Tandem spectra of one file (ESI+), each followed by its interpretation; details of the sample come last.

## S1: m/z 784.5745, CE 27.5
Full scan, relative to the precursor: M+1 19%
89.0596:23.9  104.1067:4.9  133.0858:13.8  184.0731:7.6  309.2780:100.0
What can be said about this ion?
C40H82NO13+; most likely C40H78O13 as [M+NH4]+. No structure assigned. tR 455 s.
Structure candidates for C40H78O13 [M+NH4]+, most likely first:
- CCCCCCCCC=CCCCCCCCC(=O)OCCOCCOCCOCCOCCOCCOCCOCCOCCOCCOCCO (in silico) 0.20
- other 0.80
Peaks:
- 89.0596 C4H9O2+
- 133.0858 C6H13O3+
- 309.2780 C20H37O2+

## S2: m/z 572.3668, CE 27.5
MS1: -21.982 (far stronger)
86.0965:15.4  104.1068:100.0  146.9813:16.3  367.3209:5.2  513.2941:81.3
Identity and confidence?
C28H56NNaO7P+; most likely C28H56NO7P as [M+Na]+. No structure assigned. Class: Glycerophospholipids. tR 455 s.
Peaks:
- 86.0965 C5H12N+
- 104.1068 C5H14NO+
- 146.9813 C2H5NaO4P+
- 367.3209 C23H43O3+
- 513.2941 C25H47NaO7P+

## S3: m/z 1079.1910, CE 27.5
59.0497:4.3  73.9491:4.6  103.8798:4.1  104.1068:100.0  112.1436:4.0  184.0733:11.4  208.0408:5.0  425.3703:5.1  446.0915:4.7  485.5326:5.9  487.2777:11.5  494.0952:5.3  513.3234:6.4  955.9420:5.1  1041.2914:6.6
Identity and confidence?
Unassigned. tR 455 s.

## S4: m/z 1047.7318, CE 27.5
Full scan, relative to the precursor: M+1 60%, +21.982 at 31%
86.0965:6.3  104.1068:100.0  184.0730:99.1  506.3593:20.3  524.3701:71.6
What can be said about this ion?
Ion formula C52H109N2O14P2+; adduct and structure open. Class: Glycerophospholipids. tR 456 s.
Peaks:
- 86.0965 C5H12N+
- 104.1068 C5H14NO+
- 506.3593 C26H53NO6P+

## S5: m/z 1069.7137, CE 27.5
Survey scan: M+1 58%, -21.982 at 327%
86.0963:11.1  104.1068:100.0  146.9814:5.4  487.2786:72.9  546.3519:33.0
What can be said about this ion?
Ion formula C52H108N2NaO14P2+; adduct and structure open. tR 456 s.
Peaks:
- 86.0963 C5H12N+
- 104.1068 C5H14NO+
- 146.9814 C2H5NaO4P+

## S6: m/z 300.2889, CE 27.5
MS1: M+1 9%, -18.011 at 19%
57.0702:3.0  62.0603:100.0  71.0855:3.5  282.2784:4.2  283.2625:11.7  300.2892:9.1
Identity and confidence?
[M+H]+ of Palmitoylethanolamide (C18H37NO2); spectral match. C(CCCCCCCCCCCCCC)C(=O)NCCO Chain, branch and double-bond positions are not determined. tR 459 s.
Peaks:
- 57.0702 C4H9+
- 62.0603 C2H8NO+
- 71.0855 C5H11+
- 282.2784 C18H36NO+
- 283.2625 C18H35O2+
- 300.2892 C18H38NO2+ precursor

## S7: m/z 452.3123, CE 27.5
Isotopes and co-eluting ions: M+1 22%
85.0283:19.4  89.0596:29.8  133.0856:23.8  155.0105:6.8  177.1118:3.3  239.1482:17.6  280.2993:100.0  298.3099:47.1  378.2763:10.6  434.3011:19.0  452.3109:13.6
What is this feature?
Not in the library, but it fragments like LPE O-16:1 offset by +14.0157 = +CH2. Formula C22H46NO6P, [M+H]+. The formula is firmer than the structure. tR 459 s.
Peaks:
- 155.0105 C3H8O5P+
- 280.2993 C19H38N+
- 298.3099 C19H40NO+
- 378.2763 C19H41NO4P+
- 434.3011 C22H45NO5P+
- 452.3109 C22H47NO6P+ precursor

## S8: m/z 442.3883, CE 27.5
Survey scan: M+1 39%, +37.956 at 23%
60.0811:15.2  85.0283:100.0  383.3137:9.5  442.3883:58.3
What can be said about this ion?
Lipid: CAR 19:0 (C26H51NO4, [M+H]+). tR 460 s.
Peaks:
- 60.0811 C3H10N+
- 85.0283 C4H5O2+
- 383.3137 C23H43O4+
- 442.3883 C26H52NO4+ precursor

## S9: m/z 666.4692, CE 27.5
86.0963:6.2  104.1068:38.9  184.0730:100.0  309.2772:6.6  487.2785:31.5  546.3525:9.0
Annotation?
Ion formula C34H69NO9P+; adduct and structure open. tR 461 s.
Peaks:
- 86.0963 C5H12N+
- 104.1068 C5H14NO+
- 309.2772 C20H37O2+

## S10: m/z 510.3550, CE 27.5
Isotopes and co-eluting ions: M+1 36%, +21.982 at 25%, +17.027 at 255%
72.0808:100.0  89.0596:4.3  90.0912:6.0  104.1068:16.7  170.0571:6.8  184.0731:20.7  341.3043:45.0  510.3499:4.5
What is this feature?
C25H53NO7P+; most likely C25H52NO7P as [M+H]+. No structure assigned. Class: Glycerophospholipids. tR 461 s.
Structure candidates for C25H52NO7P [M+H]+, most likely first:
- CCCCCCCCCCCCCCCCCC(=O)OCC(O)COP(=O)(O)OCCN(C)C 0.46
- CCCCCCCCCCCCCCCCCC(=O)OC(CO)COP(=O)(O)OCCN(C)C 0.03
- other 0.51
Peaks:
- 72.0808 C4H10N+
- 90.0912 C4H12NO+
- 104.1068 C5H14NO+
- 170.0571 C4H13NO4P+
- 341.3043 C21H41O3+
- 510.3499 C25H53NO7P+ precursor

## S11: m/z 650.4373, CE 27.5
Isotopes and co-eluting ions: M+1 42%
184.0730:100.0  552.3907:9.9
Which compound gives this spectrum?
Ion formula C33H65NO9P+; adduct and structure open. Class: Glycerophospholipids. tR 462 s.

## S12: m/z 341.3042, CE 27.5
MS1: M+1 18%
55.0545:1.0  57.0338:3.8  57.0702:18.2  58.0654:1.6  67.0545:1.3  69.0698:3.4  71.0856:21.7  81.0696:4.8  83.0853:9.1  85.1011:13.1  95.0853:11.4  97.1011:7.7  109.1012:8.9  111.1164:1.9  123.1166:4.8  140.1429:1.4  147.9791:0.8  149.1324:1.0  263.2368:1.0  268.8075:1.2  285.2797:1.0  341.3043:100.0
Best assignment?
Ion formula C21H41O3+; adduct and structure open. Co-elutes with S10, which gives this ion as a fragment: possibly formed in the source. tR 464 s.
Peaks:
- 55.0545 C4H7+
- 57.0338 C3H5O+
- 57.0702 C4H9+
- 67.0545 C5H7+
- 69.0698 C5H9+
- 71.0856 C5H11+
- 81.0696 C6H9+
- 83.0853 C6H11+
- 85.1011 C6H13+
- 95.0853 C7H11+
- 97.1011 C7H13+
- 109.1012 C8H13+
- 111.1164 C8H15+
- 123.1166 C9H15+
- 149.1324 C11H17+
- 263.2368 C18H31O+
- 341.3043 C21H41O3+ precursor

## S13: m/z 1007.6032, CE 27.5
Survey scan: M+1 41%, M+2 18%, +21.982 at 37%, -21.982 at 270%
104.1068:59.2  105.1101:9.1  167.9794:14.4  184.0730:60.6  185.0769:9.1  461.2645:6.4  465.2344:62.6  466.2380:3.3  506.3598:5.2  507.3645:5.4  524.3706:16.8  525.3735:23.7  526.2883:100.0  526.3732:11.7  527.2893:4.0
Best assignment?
No annotation. tR 465 s.

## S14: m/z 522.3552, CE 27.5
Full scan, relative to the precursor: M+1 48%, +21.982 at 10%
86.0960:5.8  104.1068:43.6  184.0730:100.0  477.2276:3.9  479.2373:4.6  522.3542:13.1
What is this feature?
Lipid: LPC 18:1 (C26H52NO7P, [M+H]+). tR 466 s.
Peaks:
- 86.0960 C5H12N+
- 104.1068 C5H14NO+
- 522.3542 C26H53NO7P+ precursor

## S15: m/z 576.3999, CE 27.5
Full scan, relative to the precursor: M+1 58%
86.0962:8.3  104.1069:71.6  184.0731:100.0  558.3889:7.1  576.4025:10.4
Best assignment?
lysophosphatidylcholine; LPC 22:2; C30H58NO7P; [M+H]+. tR 469 s.
Peaks:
- 86.0962 C5H12N+
- 104.1069 C5H14NO+
- 558.3889 C30H57NO6P+
- 576.4025 C30H59NO7P+ precursor

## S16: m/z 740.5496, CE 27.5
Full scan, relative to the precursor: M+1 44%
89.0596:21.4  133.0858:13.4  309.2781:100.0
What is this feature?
Ion formula C38H78NO12+; adduct and structure open. tR 473 s.
Peaks:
- 89.0596 C4H9O2+
- 133.0858 C6H13O3+
- 309.2781 C20H37O2+

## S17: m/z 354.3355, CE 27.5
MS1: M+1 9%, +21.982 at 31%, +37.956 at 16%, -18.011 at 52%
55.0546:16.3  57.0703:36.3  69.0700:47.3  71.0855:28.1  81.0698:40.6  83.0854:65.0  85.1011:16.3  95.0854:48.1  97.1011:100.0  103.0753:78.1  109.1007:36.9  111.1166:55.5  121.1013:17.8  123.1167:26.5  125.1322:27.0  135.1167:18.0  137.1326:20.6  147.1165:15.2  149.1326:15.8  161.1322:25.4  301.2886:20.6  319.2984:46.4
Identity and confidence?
Ion formula C22H44NO2+; adduct and structure open. tR 473 s.
Peaks:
- 55.0546 C4H7+
- 57.0703 C4H9+
- 69.0700 C5H9+
- 71.0855 C5H11+
- 81.0698 C6H9+
- 83.0854 C6H11+
- 85.1011 C6H13+
- 95.0854 C7H11+
- 97.1011 C7H13+
- 103.0753 C5H11O2+
- 109.1007 C8H13+
- 111.1166 C8H15+
- 121.1013 C9H13+
- 123.1167 C9H15+
- 125.1322 C9H17+
- 135.1167 C10H15+
- 137.1326 C10H17+
- 147.1165 C11H15+
- 149.1326 C11H17+
- 161.1322 C12H17+
- 301.2886 C22H37+
- 319.2984 C22H39O+

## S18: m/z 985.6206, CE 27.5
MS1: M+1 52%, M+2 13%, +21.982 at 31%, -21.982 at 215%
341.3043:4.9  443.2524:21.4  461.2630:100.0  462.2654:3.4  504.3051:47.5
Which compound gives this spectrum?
Ion formula C46H96N2NaO14P2+; adduct and structure open. tR 474 s.
Peaks:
- 504.3051 C23H48NNaO7P+

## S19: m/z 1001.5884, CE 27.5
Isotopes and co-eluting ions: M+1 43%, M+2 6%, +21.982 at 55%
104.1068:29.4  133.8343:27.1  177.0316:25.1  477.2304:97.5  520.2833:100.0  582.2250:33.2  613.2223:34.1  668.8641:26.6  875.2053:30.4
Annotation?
Unknown. tR 476 s.

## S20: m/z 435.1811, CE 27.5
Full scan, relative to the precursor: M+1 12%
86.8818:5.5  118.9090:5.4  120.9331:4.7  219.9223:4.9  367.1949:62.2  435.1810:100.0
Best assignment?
Unknown. tR 477 s.

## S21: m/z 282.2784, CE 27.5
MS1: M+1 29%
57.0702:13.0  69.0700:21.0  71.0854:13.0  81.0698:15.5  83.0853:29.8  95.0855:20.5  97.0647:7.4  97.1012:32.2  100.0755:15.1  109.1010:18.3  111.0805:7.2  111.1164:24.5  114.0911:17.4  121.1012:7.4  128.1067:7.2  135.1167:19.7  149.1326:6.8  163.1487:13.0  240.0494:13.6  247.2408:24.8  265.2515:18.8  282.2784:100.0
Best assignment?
Ion formula C18H36NO+; adduct and structure open. May be an in-source fragment. tR 478 s.
Peaks:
- 57.0702 C4H9+
- 69.0700 C5H9+
- 71.0854 C5H11+
- 81.0698 C6H9+
- 83.0853 C6H11+
- 95.0855 C7H11+
- 97.0647 C6H9O+
- 97.1012 C7H13+
- 100.0755 C5H10NO+
- 109.1010 C8H13+
- 111.0805 C7H11O+
- 111.1164 C8H15+
- 114.0911 C6H12NO+
- 121.1012 C9H13+
- 128.1067 C7H14NO+
- 135.1167 C10H15+
- 149.1326 C11H17+
- 247.2408 C18H31+
- 265.2515 C18H33O+
- 282.2784 C18H36NO+ precursor

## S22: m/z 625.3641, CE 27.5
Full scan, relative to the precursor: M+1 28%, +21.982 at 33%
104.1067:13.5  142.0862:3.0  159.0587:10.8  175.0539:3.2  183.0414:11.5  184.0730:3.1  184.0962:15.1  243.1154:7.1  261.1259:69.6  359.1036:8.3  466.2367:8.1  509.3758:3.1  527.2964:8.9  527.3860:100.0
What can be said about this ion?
No confident match or formula. tR 479 s.

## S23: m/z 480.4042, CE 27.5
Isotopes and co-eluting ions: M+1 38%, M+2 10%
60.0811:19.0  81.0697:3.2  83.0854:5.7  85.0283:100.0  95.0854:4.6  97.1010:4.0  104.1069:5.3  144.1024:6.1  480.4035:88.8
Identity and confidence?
Ion formula C29H54NO4+; adduct and structure open. tR 480 s.
Peaks:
- 60.0811 C3H10N+
- 83.0854 C6H11+
- 85.0283 C4H5O2+
- 95.0854 C7H11+
- 104.1069 C5H14NO+
- 144.1024 C7H14NO2+
- 480.4035 C29H54NO4+ precursor

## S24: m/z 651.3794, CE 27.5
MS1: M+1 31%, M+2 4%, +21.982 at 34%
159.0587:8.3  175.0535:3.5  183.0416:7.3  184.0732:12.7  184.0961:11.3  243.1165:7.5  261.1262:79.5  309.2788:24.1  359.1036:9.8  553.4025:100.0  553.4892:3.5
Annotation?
Unknown. tR 480 s.

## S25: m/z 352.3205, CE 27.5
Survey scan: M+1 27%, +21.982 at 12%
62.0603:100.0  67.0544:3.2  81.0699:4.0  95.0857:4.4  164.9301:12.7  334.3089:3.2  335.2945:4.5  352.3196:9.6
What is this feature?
[M+H]+ of NAE 20:2, C22H41NO2 (rule-based lipid annotation). tR 491 s.
Peaks:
- 62.0603 C2H8NO+
- 81.0699 C6H9+
- 95.0857 C7H11+
- 335.2945 C22H39O2+
- 352.3196 C22H42NO2+ precursor

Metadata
Mass spectrometer: Thermo Q Exactive Orbitrap
Run type: pooled QC
Method: positive mode
Sample metadata: chromatography: Reversed phase; Imtakt Cadenza CD-C18 (150 x 2.1mm, 3um); genotype: CHCHD10 S55L Het; material: Heart; treatment: High Fat Diet
Title: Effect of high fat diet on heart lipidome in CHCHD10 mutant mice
